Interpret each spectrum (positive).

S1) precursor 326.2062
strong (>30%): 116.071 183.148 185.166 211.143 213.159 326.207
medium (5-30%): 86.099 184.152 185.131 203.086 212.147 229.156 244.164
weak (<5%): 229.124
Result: C16H28N3O4+; most likely C16H27N3O4 as [M+H]+. No structure assigned. Retention 127 s.
Assigned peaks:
- 116.071: C5H10NO2+
- 183.148: C10H19N2O+
- 185.131: C14H17+
- 185.166: C10H21N2O+
- 211.143: C11H19N2O2+
- 213.159: C11H21N2O2+
- 229.124: C15H17O2+ loss of CH11N3O2
- 229.156: C11H21N2O3+ loss of C5H7NO
- 244.164: C11H22N3O3+ loss of C5H6O
- 326.207: C16H28N3O4+ (precursor)
Chance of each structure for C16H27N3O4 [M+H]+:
- Pro-Ile-Pro, CCC(C)C(NC(=O)C1CCCN1)C(=O)N1CCCC1C(=O)O 22%
- Pro-Leu-Pro, CC(C)CC(NC(=O)C1CCCN1)C(=O)N1CCCC1C(=O)O 11%
- Ile-Pro-Pro, CCC(C)C(N)C(=O)N1CCCC1C(=O)N1CCCC1C(=O)O 7%
- something else 60%

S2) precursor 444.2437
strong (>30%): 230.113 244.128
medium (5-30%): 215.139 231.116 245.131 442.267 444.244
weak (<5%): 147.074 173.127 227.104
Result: C19H34N5O7+; most likely C19H33N5O7 as [M+H]+. No structure assigned. Retention 54 s.
Assigned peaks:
- 215.139: C10H19N2O3+
- 230.113: C9H16N3O4+
- 244.128: C10H18N3O4+
- 444.244: C19H34N5O7+ (precursor)
Chance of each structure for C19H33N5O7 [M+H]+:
- CCC(C)C(NC(=O)C(N)CO)C(=O)N1CCCC1C(=O)NC(CCC(N)=O)C(=O)O (in silico) 9%
- CC(C)CC(NC(=O)C(N)CO)C(=O)N1CCCC1C(=O)NC(CCC(N)=O)C(=O)O (in silico) 6%
- something else 85%

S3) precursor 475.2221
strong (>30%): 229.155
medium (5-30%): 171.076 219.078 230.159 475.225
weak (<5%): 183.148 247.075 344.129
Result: The ion is C20H35N4O7S+. Retention 157 s.
Assigned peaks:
- 171.076: C7H11N2O3+
- 229.155: C11H21N2O3+
- 475.225: C20H35N4O7S+ (precursor)

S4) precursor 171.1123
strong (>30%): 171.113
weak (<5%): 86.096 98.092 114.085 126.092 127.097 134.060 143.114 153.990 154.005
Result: The ion is C8H15N2O2+. Possibly formed in the source. Retention 73 s.
Assigned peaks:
- 86.096: C5H12N+ loss of C3H3NO2
- 126.092: C7H12NO+ loss of CH3NO
- 171.113: C8H15N2O2+ (precursor)

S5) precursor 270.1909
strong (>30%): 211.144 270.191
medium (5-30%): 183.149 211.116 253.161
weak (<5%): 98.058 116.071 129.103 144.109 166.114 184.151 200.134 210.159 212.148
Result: C12H24N5O2+; most likely C12H23N5O2 as [M+H]+. No structure assigned. Retention 56 s.
Assigned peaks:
- 116.071: C5H10NO2+
- 183.149: C10H19N2O+ loss of C2H5N3O
- 211.144: C11H19N2O2+ loss of CH5N3
- 270.191: C12H24N5O2+ (precursor)
Chance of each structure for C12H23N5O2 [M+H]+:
- cyclo(L-Leu-Arg), CC(C)CC1NC(=O)C(CCCNC(=N)N)NC1=O 36%
- CCC(C)C1NC(=O)C(CCCNC(=N)N)NC1=O (in silico) 8%
- something else 56%

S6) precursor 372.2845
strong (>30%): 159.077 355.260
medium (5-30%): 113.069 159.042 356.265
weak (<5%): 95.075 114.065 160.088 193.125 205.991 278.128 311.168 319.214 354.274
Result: C19H38N3O4+; most likely C19H37N3O4 as [M+H]+. No structure assigned. Retention 311 s.
Assigned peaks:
- 113.069: C5H9N2O+
- 159.077: C6H11N2O3+
- 355.260: C19H35N2O4+ loss of NH3

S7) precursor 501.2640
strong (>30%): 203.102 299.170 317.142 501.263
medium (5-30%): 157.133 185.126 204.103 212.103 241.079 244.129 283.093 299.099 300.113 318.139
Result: C21H37N6O8+; most likely C21H36N6O8 as [M+H]+. No structure assigned. Retention 56 s.
Assigned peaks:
- 157.133: C8H17N2O+
- 212.103: C9H14N3O3+
- 244.129: C10H18N3O4+
- 283.093: C12H15N2O6+
- 299.099: C11H15N4O6+
- 300.113: C7H18N5O8+
- 318.139: C11H20N5O6+
- 501.263: C21H37N6O8+ (precursor)

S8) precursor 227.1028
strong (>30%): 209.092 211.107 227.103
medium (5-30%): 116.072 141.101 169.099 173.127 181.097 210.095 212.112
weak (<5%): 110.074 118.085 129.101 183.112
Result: Best ion formula, uncertain: C10H15N2O4+. Possibly formed in the source. Retention 52 s.
Assigned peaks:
- 116.072: C5H10NO2+
- 141.101: C7H13N2O+ loss of C3H2O3
- 181.097: C9H13N2O2+ loss of CH2O2
- 209.092: C10H13N2O3+ loss of H2O
- 227.103: C10H15N2O4+ (precursor)

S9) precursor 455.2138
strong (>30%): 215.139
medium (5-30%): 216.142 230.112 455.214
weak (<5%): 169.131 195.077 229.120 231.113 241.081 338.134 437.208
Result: C20H31N4O8+; most likely C20H30N4O8 as [M+H]+. No structure assigned. Class: Polypeptides. Retention 132 s.
Assigned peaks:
- 215.139: C10H19N2O3+
- 230.112: C9H16N3O4+
- 455.214: C20H31N4O8+ (precursor)
Chance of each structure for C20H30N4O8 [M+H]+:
- CC(C)C(NC(=O)C1CCCN1C(=O)C(CCC(=O)O)NC(=O)C1CCC(=O)N1)C(=O)O (in silico) 22%
- something else 78%

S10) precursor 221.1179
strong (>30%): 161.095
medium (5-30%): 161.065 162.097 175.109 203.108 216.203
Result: The ion is C13H17O3+. Retention 367 s.
Assigned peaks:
- 161.095: C11H13O+ loss of C2H4O2
- 203.108: C13H15O2+ loss of H2O

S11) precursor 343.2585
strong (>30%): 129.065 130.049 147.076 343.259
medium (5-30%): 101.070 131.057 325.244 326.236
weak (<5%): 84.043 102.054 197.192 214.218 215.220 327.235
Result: C18H35N2O4+; most likely C18H34N2O4 as [M+H]+. No structure assigned. Retention 313 s.
Assigned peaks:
- 101.070: C4H9N2O+
- 129.065: C5H9N2O2+
- 130.049: C5H8NO3+
- 147.076: C5H11N2O3+
- 214.218: C13H28NO+
- 326.236: C18H32NO4+ loss of NH3
- 343.259: C18H35N2O4+ (precursor)

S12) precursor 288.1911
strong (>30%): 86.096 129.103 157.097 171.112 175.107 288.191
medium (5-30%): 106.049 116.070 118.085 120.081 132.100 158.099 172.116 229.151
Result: C13H26N3O4+; most likely C13H25N3O4 as [M+H]+. No structure assigned. Retention 127 s.
Assigned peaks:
- 86.096: C5H12N+
- 106.049: C3H8NO3+
- 116.070: C5H10NO2+
- 118.085: C5H12NO2+
- 120.081: C8H10N+
- 129.103: C6H13N2O+
- 132.100: C6H14NO2+
- 157.097: C7H13N2O2+
- 171.112: C8H15N2O2+
- 175.107: C7H15N2O3+
- 288.191: C13H26N3O4+ (precursor)
Chance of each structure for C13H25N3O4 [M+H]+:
- Ile-Gly-Val, CCC(C)C(N)C(=O)NCC(=O)NC(C(=O)O)C(C)C 5%
- Leu-Gly-Val, CC(C)CC(N)C(=O)NCC(=O)NC(C(=O)O)C(C)C 5%
- something else 90%

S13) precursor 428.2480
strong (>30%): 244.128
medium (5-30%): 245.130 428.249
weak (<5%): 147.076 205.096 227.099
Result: C19H34N5O6+; most likely C19H33N5O6 as [M+H]+. No structure assigned. Retention 57 s.
Assigned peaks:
- 244.128: C10H18N3O4+
Chance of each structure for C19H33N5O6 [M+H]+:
- CCC(C)C(NC(=O)C(C)N)C(=O)N1CCCC1C(=O)NC(CCC(N)=O)C(=O)O (in silico) 14%
- CC(C)CC(NC(=O)C(C)N)C(=O)N1CCCC1C(=O)NC(CCC(N)=O)C(=O)O (in silico) 9%
- something else 77%

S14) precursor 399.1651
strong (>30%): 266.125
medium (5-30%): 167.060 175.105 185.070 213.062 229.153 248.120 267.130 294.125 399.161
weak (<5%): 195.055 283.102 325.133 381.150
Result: C20H23N4O5+; most likely C20H22N4O5 as [M+H]+. No structure assigned. Retention 259 s.
Assigned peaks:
- 167.060: C11H7N2+
- 185.070: C11H9N2O+
- 195.055: C12H7N2O+
- 213.062: C7H9N4O4+
- 248.120: C16H14N3+
- 294.125: C17H16N3O2+
Chance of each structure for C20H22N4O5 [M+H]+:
- CC(C)C(NC(=O)c1cc2c(cn1)[nH]c1ccccc12)C(=O)NC(CO)C(=O)O (in silico) 22%
- something else 78%

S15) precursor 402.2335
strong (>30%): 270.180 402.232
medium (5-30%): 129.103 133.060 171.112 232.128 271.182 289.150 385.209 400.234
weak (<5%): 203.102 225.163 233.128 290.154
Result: C17H32N5O6+; most likely C17H31N5O6 as [M+H]+. No structure assigned. Retention 92 s.
Assigned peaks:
- 129.103: C6H13N2O+
- 133.060: C4H9N2O3+
- 171.112: C8H15N2O2+
- 203.102: C8H15N2O4+
- 232.128: C9H18N3O4+
- 270.180: C13H24N3O3+
- 289.150: C11H21N4O5+
- 385.209: C17H29N4O6+ loss of NH3
- 402.232: C17H32N5O6+ (precursor)
Chance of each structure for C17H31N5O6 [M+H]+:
- CCC(C)C(N)C(=O)NCC(=O)NC(C(=O)NC(CC(N)=O)C(=O)O)C(C)C (in silico) 7%
- CC(C)CC(N)C(=O)NCC(=O)NC(C(=O)NC(CC(N)=O)C(=O)O)C(C)C (in silico) 5%
- something else 88%

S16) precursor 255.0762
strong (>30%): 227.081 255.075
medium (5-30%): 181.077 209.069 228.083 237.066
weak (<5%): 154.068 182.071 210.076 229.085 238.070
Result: C14H11N2O3+; most likely C14H10N2O3 as [M+H]+. No structure assigned. Retention 243 s.
Assigned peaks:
- 181.077: C12H9N2+ loss of C2H2O3
- 209.069: C13H9N2O+ loss of CH2O2
- 227.081: C13H11N2O2+ loss of CO
- 237.066: C14H9N2O2+ loss of H2O
- 255.075: C14H11N2O3+ (precursor)
Chance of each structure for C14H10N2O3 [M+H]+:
- 9H-Pyrido(3,4-b)indole-3-carboxylic acid, 1-acetyl-, CC(=O)c1nc(C(=O)O)cc2c1[nH]c1ccccc12 15%
- O=C(O)c1cc2c([nH]c3ccccc32)c(C=CO)n1 (in silico) 10%
- something else 75%

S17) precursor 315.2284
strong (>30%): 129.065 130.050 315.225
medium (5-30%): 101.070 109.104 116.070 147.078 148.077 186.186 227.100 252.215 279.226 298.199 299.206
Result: C16H31N2O4+; most likely C16H30N2O4 as [M+H]+. No structure assigned. Retention 271 s.
Assigned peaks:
- 101.070: C4H9N2O+
- 116.070: C5H10NO2+
- 129.065: C5H9N2O2+
- 130.050: C5H8NO3+
- 147.078: C10H11O+
- 148.077: C9H10NO+
- 186.186: C11H24NO+
- 298.199: C16H28NO4+ loss of NH3
- 315.225: C16H31N2O4+ (precursor)
Chance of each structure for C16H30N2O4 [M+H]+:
- 5-amino-5-oxo-2-(undecanoylamino)pentanoic acid, CCCCCCCCCCC(=O)NC(CCC(N)=O)C(=O)O 34%
- 2-amino-5-oxo-5-(undecanoylamino)pentanoic acid, CCCCCCCCCCC(=O)NC(=O)CCC(N)C(=O)O 5%
- something else 61%

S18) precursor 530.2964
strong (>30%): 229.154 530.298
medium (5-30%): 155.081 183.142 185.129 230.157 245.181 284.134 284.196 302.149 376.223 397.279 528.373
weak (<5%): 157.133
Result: C27H40N5O6+; most likely C27H39N5O6 as [M+H]+. No structure assigned. Class: Polypeptides. Retention 200 s.
Assigned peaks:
- 155.081: C7H11N2O2+
- 157.133: C8H17N2O+
- 185.129: C9H17N2O2+
- 229.154: C11H21N2O3+
- 284.134: C11H18N5O4+
- 530.298: C27H40N5O6+ (precursor)
Chance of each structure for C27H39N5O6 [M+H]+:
- CC(C)CC(NC(=O)C1CCCN1C(=O)C(Cc1ccccc1)NC(=O)C1CCCN1C(=O)CN)C(=O)O 16%
- CCC(C)C(NC(=O)C1CCCN1C(=O)C(Cc1ccccc1)NC(=O)C1CCCN1C(=O)CN)C(=O)O 13%
- something else 71%

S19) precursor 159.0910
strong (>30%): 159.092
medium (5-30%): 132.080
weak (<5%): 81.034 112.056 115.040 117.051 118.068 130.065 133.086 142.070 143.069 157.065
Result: C10H11N2+; most likely C10H10N2 as [M+H]+. No structure assigned. Retention 65 s.
Assigned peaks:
- 130.065: C9H8N+ loss of CH3N
- 132.080: C9H10N+ loss of HCN
- 159.092: C10H11N2+ (precursor)

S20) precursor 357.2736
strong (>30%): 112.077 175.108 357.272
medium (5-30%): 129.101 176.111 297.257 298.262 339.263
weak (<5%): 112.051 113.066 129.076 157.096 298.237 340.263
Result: C19H37N2O4+; most likely C19H36N2O4 as [M+H]+. No structure assigned. Retention 307 s.
Assigned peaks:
- 129.101: C6H13N2O+
- 175.108: C7H15N2O3+
- 339.263: C19H35N2O3+ loss of H2O
- 357.272: C19H37N2O4+ (precursor)
Chance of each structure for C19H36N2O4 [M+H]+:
- CCCCCCCCCCCC(=O)NC(CCCNC(C)=O)C(=O)O (in silico) 9%
- CCCCCCCCCCCC(=O)NCCCC(NC(C)=O)C(=O)O (in silico) 9%
- something else 82%

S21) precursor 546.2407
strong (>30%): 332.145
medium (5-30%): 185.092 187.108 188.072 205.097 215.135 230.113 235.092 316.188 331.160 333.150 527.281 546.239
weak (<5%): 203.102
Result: C22H36N5O11+; most likely C22H35N5O11 as [M+H]+. No structure assigned. Class: Polypeptides. Retention 71 s.
Assigned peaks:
- 185.092: C8H13N2O3+
- 187.108: C8H15N2O3+
- 188.072: C11H10NO2+
- 203.102: C8H15N2O4+
- 205.097: C11H13N2O2+
- 230.113: C9H16N3O4+
- 235.092: C8H15N2O6+
- 546.239: C22H36N5O11+ (precursor)
Chance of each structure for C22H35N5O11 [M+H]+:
- CC(C)C(NC(=O)C(N)CC(=O)O)C(=O)N1CCCC1C(=O)NC(CO)C(=O)NC(CCC(=O)O)C(=O)O (in silico) 11%
- CC(C)C(N)C(=O)NC(CC(=O)O)C(=O)N1CCCC1C(=O)NC(CO)C(=O)NC(CCC(=O)O)C(=O)O (in silico) 4%
- something else 85%

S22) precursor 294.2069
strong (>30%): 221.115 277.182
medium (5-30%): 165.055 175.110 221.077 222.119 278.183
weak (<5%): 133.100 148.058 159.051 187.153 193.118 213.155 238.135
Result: The ion is C17H28NO3+. Retention 344 s.
Assigned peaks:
- 133.100: C10H13+
- 165.055: C9H9O3+
- 175.110: C12H15O+
- 221.115: C13H17O3+ loss of C4H11N
- 277.182: C17H25O3+ loss of NH3

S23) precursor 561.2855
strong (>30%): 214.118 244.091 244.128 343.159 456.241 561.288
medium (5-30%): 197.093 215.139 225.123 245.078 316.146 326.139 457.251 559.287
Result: C23H41N6O10+; most likely C23H40N6O10 as [M+H]+. No structure assigned. Retention 103 s.
Assigned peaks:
- 197.093: C9H13N2O3+
- 214.118: C9H16N3O3+
- 215.139: C10H19N2O3+
- 225.123: C11H17N2O3+
- 456.241: C20H34N5O7+
- 561.288: C23H41N6O10+ (precursor)

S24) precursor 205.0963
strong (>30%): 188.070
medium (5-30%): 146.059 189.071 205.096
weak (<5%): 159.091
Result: C11H12N2O2, seen as [M+H]+. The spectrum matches Tryptophan, NC(Cc1c[nH]c2ccccc12)C(=O)O (MSI level 2). Alternative with the same formula: O=C(O)CNCc1c[nH]c2ccccc12. Retention 54 s.
Assigned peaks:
- 146.059: C9H8NO+ loss of C2H5NO
- 159.091: C10H11N2+ loss of CH2O2
- 188.070: C11H10NO2+ loss of NH3
- 205.096: C11H13N2O2+ (precursor)

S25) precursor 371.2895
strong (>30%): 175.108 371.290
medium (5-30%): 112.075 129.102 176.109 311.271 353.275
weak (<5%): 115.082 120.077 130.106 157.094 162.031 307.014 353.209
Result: C20H39N2O4+; most likely C20H38N2O4 as [M+H]+. No structure assigned. Retention 325 s.
Assigned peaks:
- 112.075: C6H10NO+
- 129.102: C6H13N2O+
- 175.108: C7H15N2O3+
- 176.109: C11H14NO+
- 311.271: C18H35N2O2+ loss of C2H4O2
- 353.275: C20H37N2O3+ loss of H2O
- 371.290: C20H39N2O4+ (precursor)
Chance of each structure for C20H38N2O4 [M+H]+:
- CCCCCCCCCCCCC(=O)NC(CCCNC(C)=O)C(=O)O (in silico) 15%
- CCCCCCCCCCCCC(=O)NCCCC(NC(C)=O)C(=O)O (in silico) 7%
- something else 78%

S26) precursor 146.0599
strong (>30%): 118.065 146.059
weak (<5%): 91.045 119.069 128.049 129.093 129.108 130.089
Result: The ion is C9H8NO+. Retention 63 s.
Assigned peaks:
- 118.065: C8H8N+ loss of CO
- 128.049: C9H6N+ loss of H2O
- 146.059: C9H8NO+ (precursor)

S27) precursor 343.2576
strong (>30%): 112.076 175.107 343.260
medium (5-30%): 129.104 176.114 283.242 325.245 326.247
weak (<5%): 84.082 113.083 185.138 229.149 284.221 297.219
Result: C18H35N2O4+; most likely C18H34N2O4 as [M+H]+. No structure assigned. Retention 284 s.
Assigned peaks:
- 112.076: C6H10NO+
- 129.104: C6H13N2O+
- 175.107: C7H15N2O3+
- 325.245: C18H33N2O3+ loss of H2O
- 343.260: C18H35N2O4+ (precursor)
Chance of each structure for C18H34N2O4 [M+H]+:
- CCCCCCCCCCC(=O)NC(CCCNC(C)=O)C(=O)O (in silico) 14%
- something else 86%

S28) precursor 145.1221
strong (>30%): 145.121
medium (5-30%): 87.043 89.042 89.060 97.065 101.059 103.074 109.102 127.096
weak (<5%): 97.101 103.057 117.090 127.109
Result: C8H17O2+; most likely C8H16O2 as [M+H]+. No structure assigned. Retention 277 s.
Assigned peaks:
- 87.043: C4H7O2+ loss of C4H10
- 97.065: C6H9O+ loss of C2H8O
- 97.101: C7H13+ loss of CH4O2
- 101.059: C5H9O2+ loss of C3H8
- 103.074: C5H11O2+ loss of C3H6
- 109.102: C8H13+ loss of 2 H2O
- 117.090: C6H13O2+ loss of C2H4
- 145.121: C8H17O2+ (precursor)
Chance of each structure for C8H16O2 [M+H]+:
- octanoate, CCCCCCCC(=O)O 22%
- 6-Methylheptanoic acid, CC(C)CCCCC(=O)O 5%
- Methyl heptanoate, CCCCCCC(=O)OC 4%
- something else 69%

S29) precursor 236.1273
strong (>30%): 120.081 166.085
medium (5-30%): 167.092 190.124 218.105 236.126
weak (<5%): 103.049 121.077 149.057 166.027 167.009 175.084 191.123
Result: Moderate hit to Phe-C4:0, CCCC(=O)NC(Cc1ccccc1)C(=O)O; C13H17NO3 as [M+H]+. The formula is firmer than the structure. Retention 208 s.
Assigned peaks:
- 120.081: C8H10N+
- 166.085: C9H12NO2+ loss of C4H6O
- 190.124: C12H16NO+ loss of CH2O2
- 236.126: C13H18NO3+ (precursor)

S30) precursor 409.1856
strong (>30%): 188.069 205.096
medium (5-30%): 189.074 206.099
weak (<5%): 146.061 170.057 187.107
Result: The ion is C22H25N4O4+. Retention 57 s.
Assigned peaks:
- 188.069: C11H10NO2+
- 205.096: C11H13N2O2+

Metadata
Species: Staphylococcus epidermidis
Mass spectrometer: maXis
Extract: methanol
Material: bacterial culture supernatant extract
Setting: healthy human skin isolate
Medium: Tryptic Soy Broth
Dataset: Staphylococcus healthy skin isolates
Repository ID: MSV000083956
